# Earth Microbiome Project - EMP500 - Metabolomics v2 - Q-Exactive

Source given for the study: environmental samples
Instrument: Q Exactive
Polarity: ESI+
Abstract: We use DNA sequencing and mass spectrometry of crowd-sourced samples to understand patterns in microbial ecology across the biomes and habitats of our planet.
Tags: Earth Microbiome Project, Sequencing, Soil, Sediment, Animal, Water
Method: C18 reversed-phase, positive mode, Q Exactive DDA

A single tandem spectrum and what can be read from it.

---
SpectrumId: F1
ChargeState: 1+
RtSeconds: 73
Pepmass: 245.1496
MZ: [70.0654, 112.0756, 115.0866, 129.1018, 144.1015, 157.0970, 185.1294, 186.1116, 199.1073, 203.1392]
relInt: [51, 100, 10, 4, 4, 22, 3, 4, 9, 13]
ion: ["C4H8N+", "C6H10NO+", "C5H11N2O+", "C6H13N2O+", "C7H14NO2+", "C7H13N2O2+ loss of C4H8O2", null, "C9H16NO3+ loss of C2H5NO", "C9H15N2O3+ loss of C2H6O", "C9H19N2O3+ loss of C2H2O"]
Assignment: Level 3: related to the [M+H]+ ion of 2,5-Bis(acetylamino)pentanoic acid, CC(=O)NCCCC(NC(C)=O)C(=O)O, with +C2H4 (+28.0313 Da). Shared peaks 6, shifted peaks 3. So [M+H]+ of C11H20N2O4. The scaffold is a hypothesis.
